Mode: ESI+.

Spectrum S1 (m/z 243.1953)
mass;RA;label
55.0549;44.4;C4H7+ loss of C10H20O3
57.0705;17.2;C4H9+ loss of C10H18O3
58.0658;21.5;
67.0548;33.2;C5H7+ loss of C9H20O3
69.0704;83.2;C5H9+ loss of C9H18O3
79.0548;10.2;C6H7+ loss of C8H20O3
81.0704;60.8;C6H9+ loss of C8H18O3
83.0860;63.1;C6H11+ loss of C8H16O3
85.0654;11.5;C5H9O+ loss of C9H18O2
91.0548;15.8;C7H7+ loss of C7H20O3
93.0703;21.9;C7H9+ loss of C7H18O3
95.0859;82.4;C7H11+ loss of C7H16O3
97.0647;9.4;C6H9O+ loss of C8H18O2
97.1015;63.6;C7H13+ loss of C7H14O3
105.0700;15.7;C8H9+ loss of C6H18O3
107.0858;31.2;C8H11+ loss of C6H16O3
109.1014;64.8;C8H13+ loss of C6H14O3
111.0810;10.9;C7H11O+ loss of C7H16O2
111.1169;25.6;C8H15+ loss of C6H12O3
119.0857;37.7;C9H11+ loss of C5H16O3
121.1013;17.0;C9H13+ loss of C5H14O3
123.0806;11.0;C8H11O+ loss of C6H16O2
123.1170;42.1;C9H15+ loss of C5H12O3
125.0961;14.0;C8H13O+ loss of C6H14O2
133.1011;59.3;C10H13+ loss of C4H14O3
135.1167;14.8;
137.0963;17.3;
147.1169;37.9;C11H15+ loss of C3H12O3
151.1115;18.7;
161.1327;12.1;C12H17+ loss of C2H10O3
163.1478;17.5;C12H19+ loss of C2H8O3
165.1637;15.8;C12H21+ loss of C2H6O3
189.1637;100.0;C14H21+ loss of 3 H2O
207.1740;36.8;C14H23O+ loss of 2 H2O
220.1730;9.8;
226.2526;56.7;
ID: The ion is C14H27O3+. RT = 4.4 min

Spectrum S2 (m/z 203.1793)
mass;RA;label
55.0549;3.6;C4H7+ loss of C11H16
57.0706;1.5;
67.0548;5.5;C5H7+ loss of C10H16
69.0704;7.9;C5H9+ loss of C10H14
79.0549;2.0;
81.0703;30.7;C6H9+ loss of C9H14
83.0861;3.4;C6H11+ loss of C9H12
91.0547;3.7;C7H7+ loss of C8H16
93.0703;8.1;C7H9+ loss of C8H14
95.0859;57.6;C7H11+ loss of C8H12
97.1014;1.4;
105.0701;27.2;C8H9+ loss of C7H14
107.0857;13.0;C8H11+ loss of C7H12
109.1014;29.3;C8H13+ loss of C7H10
119.0856;28.3;C9H11+ loss of C6H12
121.1012;15.7;C9H13+ loss of C6H10
123.1169;14.3;C9H15+ loss of C6H8
133.1011;22.1;C10H13+ loss of C5H10
135.1166;3.5;C10H15+ loss of C5H8
145.1010;1.9;
147.1167;71.5;C11H15+ loss of C4H8
159.1167;1.4;
160.1247;2.4;
161.1323;13.6;C12H17+ loss of C3H6
175.1480;4.4;C13H19+ loss of C2H4
188.1563;1.0;
203.1792;100.0;C15H23+ precursor
ID: The ion is C15H23+. RT = 4.5 min

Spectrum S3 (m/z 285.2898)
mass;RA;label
55.0549;10.0;C4H7+
57.0704;5.0;C4H9+
60.0451;16.4;C2H6NO+
61.0114;1.7;
67.0548;14.6;C5H7+
69.0705;15.1;C5H9+
71.0860;1.8;
79.0545;6.2;C6H7+
81.0703;25.4;C6H9+
83.0861;10.4;C6H11+
86.0968;1.7;
91.0546;3.9;
93.0704;6.6;C7H9+ loss of C10H28N2O
95.0859;24.1;C7H11+ loss of C10H26N2O
97.0649;2.3;
97.1015;7.4;C7H13+ loss of C10H24N2O
105.0699;3.8;
107.0856;4.8;C8H11+ loss of C9H26N2O
109.1015;11.8;C8H13+ loss of C9H24N2O
111.0804;2.4;
111.1169;2.0;
119.0854;3.9;
121.1013;11.5;C9H13+ loss of C8H24N2O
123.0796;1.7;
123.1170;3.3;
133.1010;4.5;C10H13+ loss of C7H24N2O
135.1165;4.9;C10H15+ loss of C7H22N2O
137.0965;2.0;
147.1164;2.3;
149.1313;1.8;
173.1315;1.7;
226.2149;1.9;
226.2265;2.2;
226.2527;100.0;C15H32N+ loss of C2H5NO
268.2617;5.3;
285.2899;34.8;C17H37N2O+ precursor
ID: Ion C17H37N2O+, likely [M+H]+ of C17H36N2O; structure open. RT = 4.4 min

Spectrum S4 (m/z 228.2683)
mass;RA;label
55.0549;0.5;
57.0705;19.7;C4H9+ loss of C11H25N
69.0704;1.4;C5H9+ loss of C10H25N
70.0739;0.5;
71.0860;11.5;C5H11+ loss of C10H23N
83.0860;0.6;
85.1016;5.8;C6H13+ loss of C9H21N
97.1014;0.5;
192.1821;0.5;
228.2681;100.0;C15H34N+ precursor
ID: The ion is C15H34N+. Class: Organonitrogen compounds. RT = 4.6 min

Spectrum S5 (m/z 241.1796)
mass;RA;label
55.0548;6.4;C4H7+ loss of C10H18O3
57.0705;100.0;C4H9+ loss of C10H16O3
58.0658;10.6;
59.0691;2.9;
67.0548;14.9;C5H7+ loss of C9H18O3
69.0704;8.4;C5H9+ loss of C9H16O3
71.0494;2.7;
71.0860;6.5;C5H11+ loss of C9H14O3
79.0548;16.5;C6H7+ loss of C8H18O3
81.0703;14.2;C6H9+ loss of C8H16O3
83.0857;5.9;C6H11+ loss of C8H14O3
93.0702;13.0;C7H9+ loss of C7H16O3
95.0860;13.4;C7H11+ loss of C7H14O3
97.0651;8.9;C6H9O+ loss of C8H16O2
97.1015;3.3;
107.0857;10.7;C8H11+ loss of C6H14O3
109.1013;17.4;C8H13+ loss of C6H12O3
119.0855;3.3;
121.1011;18.0;C9H13+ loss of C5H12O3
123.0801;2.6;
123.1168;3.2;
125.0597;3.7;
127.1117;55.6;C8H15O+ loss of C6H10O2
131.0854;4.3;C10H11+ loss of C4H14O3
133.1010;5.0;
135.1164;5.7;C10H15+ loss of C4H10O3
149.0954;2.7;
163.1477;7.9;C12H19+ loss of C2H6O3
177.1641;12.9;C13H21+ loss of CH2O2 + H2O
181.1582;3.3;
187.1475;4.1;
195.1744;17.5;C13H23O+ loss of CH2O2
205.1584;4.1;C14H21O+ loss of 2 H2O
221.8837;5.1;
223.1692;17.7;C14H23O2+ loss of H2O
241.1776;14.3;C14H25O3+ precursor
ID: The ion is C14H25O3+. RT = 4.5 min

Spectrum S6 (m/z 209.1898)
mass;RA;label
55.0549;37.6;C4H7+ loss of C10H18O
57.0341;7.6;C3H5O+ loss of C11H20
57.0705;16.3;C4H9+ loss of C10H16O
67.0548;24.2;C5H7+ loss of C9H18O
69.0704;100.0;C5H9+ loss of C9H16O
71.0497;9.2;C4H7O+ loss of C10H18
71.0861;7.1;C5H11+ loss of C9H14O
79.0547;11.8;C6H7+ loss of C8H18O
81.0703;40.2;C6H9+ loss of C8H16O
83.0496;4.8;C5H7O+ loss of C9H18
83.0860;42.4;C6H11+ loss of C8H14O
85.0652;9.4;C5H9O+ loss of C9H16
85.1016;2.6;
93.0702;25.0;C7H9+ loss of C7H16O
95.0858;51.2;C7H11+ loss of C7H14O
97.0651;13.5;C6H9O+ loss of C8H16
97.1015;30.0;C7H13+ loss of C7H12O
99.0807;7.3;C6H11O+ loss of C8H14
107.0857;26.9;C8H11+ loss of C6H14O
109.1013;37.2;C8H13+ loss of C6H12O
111.0806;9.5;C7H11O+ loss of C7H14
111.1170;16.1;C8H15+ loss of C6H10O
113.0963;2.6;
121.1012;32.5;C9H13+ loss of C5H12O
123.1169;12.1;C9H15+ loss of C5H10O
125.0962;6.9;C8H13O+ loss of C6H12
125.1325;3.3;
135.1167;42.5;C10H15+ loss of C4H10O
137.1324;4.5;C10H17+ loss of C4H8O
139.1116;6.6;C9H15O+ loss of C5H10
149.1323;17.2;C11H17+ loss of C3H8O
151.1481;2.7;
153.1272;4.8;C10H17O+ loss of C4H8
163.1480;3.0;
191.1792;52.1;C14H23+ loss of H2O
209.1897;46.3;C14H25O+ precursor
ID: The ion is C14H25O+. Class: Fatty Acyls. RT = 4.5 min

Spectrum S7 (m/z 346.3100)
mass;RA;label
55.0549;1.6;
57.0705;6.4;C4H9+
67.0548;5.3;C5H7+
69.0704;5.9;C5H9+
71.0497;18.0;C4H7O+
71.0861;4.5;C5H11+
74.0969;2.5;
81.0703;9.2;C6H9+
83.0860;3.6;
85.1016;4.7;C6H13+
91.0546;14.9;C7H7+
95.0859;13.4;C7H11+
97.1015;2.1;
109.1013;7.3;C8H13+
123.1169;2.4;
136.1120;8.2;C9H14N+
137.1323;1.0;
169.1584;1.4;
211.2053;100.0;C14H27O+ loss of C9H13N
254.2473;2.2;
346.3095;14.2;C23H40NO+ precursor
ID: Ion C23H40NO+, likely [M]+ of C23H40NO; structure open. Class: Benzene and substituted derivatives. RT = 4.5 min.
Structure candidates for C23H40NO [M]+, most likely first: 17% CCCCCCCCCCC(=O)CCC[N+](C)(C)Cc1ccccc1 (in silico); 83% something else

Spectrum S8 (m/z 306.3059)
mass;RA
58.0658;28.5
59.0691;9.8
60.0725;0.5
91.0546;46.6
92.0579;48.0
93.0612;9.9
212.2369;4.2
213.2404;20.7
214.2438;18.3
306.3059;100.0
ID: Not annotated. RT = 4.6 min

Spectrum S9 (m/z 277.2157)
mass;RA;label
55.0549;22.7;C4H7+
57.0342;11.3;C3H5O+
67.0548;47.8;C5H7+
69.0704;26.1;C5H9+
71.0496;20.6;C4H7O+
79.0547;53.5;C6H7+ loss of C12H22O2
81.0704;68.5;C6H9+ loss of C12H20O2
83.0860;18.9;C6H11+ loss of C12H18O2
91.0546;25.0;C7H7+ loss of C11H22O2
93.0702;100.0;C7H9+ loss of C11H20O2
95.0859;57.2;C7H11+ loss of C11H18O2
97.0650;7.6;C6H9O+ loss of C12H20O
97.1014;9.0;C7H13+ loss of C11H16O2
99.0806;8.2;C6H11O+ loss of C12H18O
105.0701;21.1;C8H9+ loss of C10H20O2
107.0858;76.5;C8H11+ loss of C10H18O2
109.0649;6.8;C7H9O+ loss of C11H20O
109.1014;27.4;C8H13+ loss of C10H16O2
117.0699;7.9;C9H9+ loss of C9H20O2
119.0857;20.5;C9H11+ loss of C9H18O2
121.1012;77.4;C9H13+ loss of C9H16O2
123.0806;7.4;C8H11O+ loss of C10H18O
123.1169;8.6;C9H15+ loss of C9H14O2
131.0855;13.3;C10H11+ loss of C8H18O2
133.1010;25.7;C10H13+ loss of C8H16O2
135.1168;68.9;C10H15+ loss of C8H14O2
145.1011;12.1;C11H13+ loss of C7H16O2
147.1168;21.5;C11H15+ loss of C7H14O2
149.1325;38.6;C11H17+ loss of C7H12O2
159.1171;8.7;C12H15+ loss of C6H14O2
161.1328;11.8;C12H17+ loss of C6H12O2
163.1480;11.0;C12H19+ loss of C6H10O2
173.1322;12.6;C13H17+ loss of C5H12O2
187.1479;6.9;C14H19+ loss of C4H10O2
259.2051;13.8;
277.2157;79.2;C18H29O2+ precursor
ID: The ion is C18H29O2+. RT = 4.6 min

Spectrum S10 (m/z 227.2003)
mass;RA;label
55.0549;35.9;C4H7+ loss of C10H20O2
57.0342;6.8;C3H5O+ loss of C11H22O
57.0705;57.3;C4H9+ loss of C10H18O2
67.0548;17.4;C5H7+ loss of C9H20O2
69.0704;100.0;C5H9+ loss of C9H18O2
71.0497;6.6;C4H7O+ loss of C10H20O
71.0861;38.0;C5H11+ loss of C9H16O2
73.0654;5.1;C4H9O+ loss of C10H18O
79.0547;9.0;C6H7+ loss of C8H20O2
81.0704;37.4;C6H9+ loss of C8H18O2
83.0496;6.1;C5H7O+ loss of C9H20O
83.0860;62.2;C6H11+ loss of C8H16O2
85.0652;7.0;C5H9O+ loss of C9H18O
85.1016;18.6;C6H13+ loss of C8H14O2
93.0702;24.8;C7H9+ loss of C7H18O2
95.0859;40.7;C7H11+ loss of C7H16O2
97.0651;24.6;C6H9O+ loss of C8H18O
97.1015;47.9;C7H13+ loss of C7H14O2
99.0808;5.8;C6H11O+ loss of C8H16O
101.0600;4.0;C5H9O2+ loss of C9H18
107.0857;26.6;C8H11+ loss of C6H16O2
109.1014;27.0;C8H13+ loss of C6H14O2
111.0807;16.4;C7H11O+ loss of C7H16O
111.1170;19.2;C8H15+ loss of C6H12O2
113.0962;4.0;C7H13O+ loss of C7H14O
115.0755;5.5;C6H11O2+ loss of C8H16
121.1013;32.1;C9H13+ loss of C5H14O2
123.1169;8.5;C9H15+ loss of C5H12O2
125.0961;17.1;C8H13O+ loss of C6H14O
135.1168;41.3;
139.1116;16.8;C9H15O+ loss of C5H12O
149.1324;18.1;C11H17+ loss of C3H10O2
153.1273;11.7;C10H17O+ loss of C4H10O
167.1431;3.5;
191.1792;36.6;C14H23+ loss of 2 H2O
209.1898;13.2;C14H25O+ loss of H2O
ID: The ion is C14H27O2+. RT = 4.7 min

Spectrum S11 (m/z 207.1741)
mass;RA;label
55.0549;16.1;C4H7+ loss of C10H16O
57.0704;6.8;C4H9+ loss of C10H14O
67.0548;41.2;C5H7+ loss of C9H16O
69.0704;18.9;C5H9+ loss of C9H14O
71.0496;5.3;C4H7O+ loss of C10H16
71.0859;4.1;C5H11+ loss of C9H12O
79.0547;10.2;C6H7+ loss of C8H16O
81.0703;49.9;C6H9+ loss of C8H14O
83.0495;6.5;C5H7O+ loss of C9H16
83.0860;17.0;C6H11+ loss of C8H12O
85.0652;9.5;C5H9O+ loss of C9H14
91.0546;13.3;C7H7+ loss of C7H16O
93.0702;20.4;C7H9+ loss of C7H14O
95.0858;62.5;C7H11+ loss of C7H12O
97.0651;7.9;C6H9O+ loss of C8H14
97.1013;9.6;C7H13+ loss of C7H10O
105.0701;14.1;C8H9+ loss of C6H14O
107.0857;26.4;C8H11+ loss of C6H12O
109.1013;50.3;C8H13+ loss of C6H10O
111.0804;6.2;C7H11O+ loss of C7H12
119.0856;26.3;C9H11+ loss of C5H12O
121.1012;19.1;C9H13+ loss of C5H10O
123.0803;5.0;C8H11O+ loss of C6H12
123.1169;19.4;C9H15+ loss of C5H8O
125.0958;5.0;C8H13O+ loss of C6H10
133.1011;39.8;C10H13+ loss of C4H10O
135.1167;14.7;C10H15+ loss of C4H8O
137.0961;10.1;C9H13O+ loss of C5H10
147.1166;23.6;C11H15+ loss of C3H8O
149.1323;10.2;C11H17+ loss of C3H6O
151.1117;8.2;C10H15O+ loss of C4H8
161.1323;10.5;C12H17+ loss of C2H6O
163.1480;12.5;C12H19+ loss of C2H4O
179.0609;3.3;
189.1635;90.9;C14H21+ loss of H2O
207.1741;100.0;C14H23O+ precursor
ID: The ion is C14H23O+. RT = 4.6 min

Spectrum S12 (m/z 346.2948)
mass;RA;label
57.0704;13.1;C4H9+
58.0658;27.0;C3H8N+
71.0859;6.1;C5H11+
74.0970;100.0;C4H12N+
81.0702;4.4;C6H9+
85.0656;2.7;
85.1016;2.0;
91.0546;51.7;C7H7+
95.0860;6.3;C7H11+
211.2056;25.5;C14H27O+ loss of C5H13NO3
254.2484;7.3;C16H32NO+ loss of C3H8O3
254.2846;4.5;C17H36N+ loss of C2H4O4
303.3429;2.7;
332.9596;2.7;
ID: The ion is C19H40NO4+. RT = 4.4 min

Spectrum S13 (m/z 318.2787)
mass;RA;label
58.0658;3.4;
91.0546;100.0;C7H7+
196.2055;1.3;
198.2213;3.0;
226.2162;52.7;C14H28NO+ loss of C7H8
300.2899;1.7;
318.2786;23.9;C21H36NO+ precursor
ID: Ion C21H36NO+, likely [M]+ of C21H36NO; structure open. Class: Benzene and substituted derivatives. RT = 4.4 min.
Structure candidates for C21H36NO [M]+, most likely first: 23% CC(=O)CCCCCCCCCC[N+](C)(C)Cc1ccccc1 (in silico); 77% something else

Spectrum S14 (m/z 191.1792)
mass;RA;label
55.0549;16.1;C4H7+ loss of C10H16
57.0705;6.0;C4H9+ loss of C10H14
67.0548;18.9;C5H7+ loss of C9H16
69.0705;19.4;C5H9+ loss of C9H14
71.0861;3.3;
79.0547;26.0;C6H7+ loss of C8H16
81.0704;36.0;C6H9+ loss of C8H14
83.0860;15.2;C6H11+ loss of C8H12
91.0547;2.7;
93.0703;60.3;C7H9+ loss of C7H14
95.0859;49.7;C7H11+ loss of C7H12
97.1015;9.5;C7H13+ loss of C7H10
105.0700;1.9;
107.0858;61.1;C8H11+ loss of C6H12
109.1014;41.6;C8H13+ loss of C6H10
111.1171;2.4;
119.0857;1.1;
121.1013;70.3;C9H13+ loss of C5H10
123.1169;11.8;C9H15+ loss of C5H8
133.1010;1.0;
135.1168;86.7;C10H15+ loss of C4H8
147.1165;1.2;
149.1324;37.4;C11H17+ loss of C3H6
163.1482;5.4;C12H19+ loss of C2H4
191.1792;100.0;C14H23+ precursor
ID: The ion is C14H23+. RT = 4.5 min

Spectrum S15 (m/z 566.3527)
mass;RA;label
57.0705;3.5;
69.0701;2.0;
70.0653;2.1;
71.0494;2.2;
71.0861;2.2;
74.0970;15.0;C4H12N+
80.0251;2.2;
84.0449;18.7;C4H6NO+
93.1061;1.8;
96.0448;44.3;C5H6NO+
98.0601;6.1;C5H8NO+
99.0443;4.3;C5H7O2+
109.0288;5.3;C6H5O2+
126.0550;79.4;C6H8NO2+
127.0392;2.8;
144.0655;100.0;C6H10NO3+
148.1396;1.8;
162.0753;2.1;
224.7467;2.5;
308.2596;3.2;
320.2582;24.4;
368.2797;11.7;C21H38NO4+ loss of C6H14O7
386.2867;3.3;
413.3216;6.4;
ID: Ion C27H52NO11+, likely [M+H]+ of C27H51NO11; structure open. Class: Organooxygen compounds. RT = 4.4 min

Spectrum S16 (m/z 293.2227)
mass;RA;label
122.0837;1.3;
123.0917;4.6;C7H11N2+ loss of C10H18O2
135.0920;1.3;
149.1073;6.0;C9H13N2+ loss of C8H16O2
150.1152;2.6;
151.1229;13.6;C9H15N2+ loss of C8H14O2
163.1230;3.1;
164.1303;1.0;
165.1385;5.4;C10H17N2+ loss of C7H12O2
177.1389;2.1;
191.1536;1.9;
205.1690;1.8;
219.1854;1.2;
233.1641;1.3;
247.2166;18.2;C16H27N2+ loss of CH2O2
250.1682;2.4;
275.2114;100.0;C17H27N2O+ loss of H2O
293.2219;89.2;C17H29N2O2+ precursor
ID: Ion C17H29N2O2+, likely [M+H]+ of C17H28N2O2; structure open. RT = 4.6 min

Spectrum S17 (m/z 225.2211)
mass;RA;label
55.0549;19.0;C4H7+ loss of C11H22O
57.0705;100.0;C4H9+ loss of C11H20O
67.0548;24.9;C5H7+ loss of C10H22O
69.0705;34.5;C5H9+ loss of C10H20O
71.0497;5.2;C4H7O+ loss of C11H22
71.0861;15.9;C5H11+ loss of C10H18O
81.0704;34.7;C6H9+ loss of C9H20O
83.0860;23.4;C6H11+ loss of C9H18O
85.0652;15.4;C5H9O+ loss of C10H20
85.1016;30.2;C6H13+ loss of C9H16O
93.0704;8.2;C7H9+ loss of C8H20O
95.0859;49.7;C7H11+ loss of C8H18O
97.1015;23.1;C7H13+ loss of C8H16O
99.0808;11.6;C6H11O+ loss of C9H18
105.0701;6.7;
107.0857;10.3;C8H11+ loss of C7H18O
109.1014;40.3;C8H13+ loss of C7H16O
111.1170;7.6;C8H15+ loss of C7H14O
113.0963;25.5;C7H13O+ loss of C8H16
119.0857;11.0;
121.1012;6.1;C9H13+ loss of C6H16O
123.1169;18.3;C9H15+ loss of C6H14O
127.1118;22.5;C8H15O+ loss of C7H14
133.1012;16.4;
137.0961;5.0;
147.1168;9.5;
149.1325;5.1;
151.1120;4.9;
161.1321;4.3;
163.1481;7.0;C12H19+ loss of C3H10O
165.1637;13.8;C12H21+ loss of C3H8O
179.0602;5.2;
189.1636;32.8;
207.0551;14.1;
207.1743;16.0;
225.2209;6.5;C15H29O+ precursor
ID: The ion is C15H29O+. RT = 4.4 min.
Structure candidates, most likely first: 8% pentadec-2-en-4-one, CC=CC(=O)CCCCCCCCCCC as [M+H]+; 4% 2-hydroxypentadecan-4-one, CCCCCCCCCCCC(=O)CC(C)O as [M+H-H2O]+; 3% 1-hydroxypentadecan-4-one, CCCCCCCCCCCC(=O)CCCO as [M+H-H2O]+; 3% pentadec-3-en-2-one, CCCCCCCCCCCC=CC(C)=O as [M+H]+; 82% something else

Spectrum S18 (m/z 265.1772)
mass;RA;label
55.0548;12.5;C4H7+
57.0705;19.9;C4H9+
67.0548;70.4;C5H7+ loss of C9H19NaO3
69.0703;18.4;C5H9+ loss of C9H17NaO3
71.0861;69.5;C5H11+ loss of C9H15NaO3
79.0547;13.4;C6H7+ loss of C8H19NaO3
81.0703;93.0;C6H9+ loss of C8H17NaO3
83.0857;16.0;C6H11+ loss of C8H15NaO3
85.0648;14.0;C5H9O+ loss of C9H17NaO2
91.0546;13.1;C7H7+ loss of C7H19NaO3
93.0700;19.4;C7H9+ loss of C7H17NaO3
95.0859;100.0;C7H11+ loss of C7H15NaO3
97.0649;7.6;C6H9O+ loss of C8H17NaO2
97.1013;7.2;C7H13+ loss of C7H13NaO3
99.0807;64.1;C6H11O+ loss of C8H15NaO2
107.0857;11.8;C8H11+ loss of C6H15NaO3
109.1014;59.2;C8H13+ loss of C6H13NaO3
119.0857;7.8;C9H11+ loss of C5H15NaO3
121.1012;14.6;C9H13+ loss of C5H13NaO3
123.1170;26.1;C9H15+ loss of C5H11NaO3
131.0852;6.5;C10H11+ loss of C4H15NaO3
133.1012;24.9;C10H13+ loss of C4H13NaO3
135.1164;9.2;C10H15+ loss of C4H11NaO3
137.1316;8.2;
145.1008;8.4;C11H13+ loss of C3H13NaO3
147.1162;14.1;C11H15+ loss of C3H11NaO3
149.0954;5.8;
149.1321;17.2;C11H17+ loss of C3H9NaO3
151.1112;9.2;C10H15O+ loss of C4H11NaO2
173.1330;6.7;C13H17+ loss of CH9NaO3
205.1707;26.5;
222.0944;8.9;
229.1937;7.7;
233.1647;28.4;
247.2051;11.1;
265.1808;45.0;C14H26NaO3+ precursor
ID: The ion is C14H26NaO3+. Another ion of the same compound would help confirm this. RT = 4.4 min

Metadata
Source: Streptomyces sp.
MS platform: Q Exactive HF
Dataset: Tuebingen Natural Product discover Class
Keywords: Natural compounds, Streptomyces
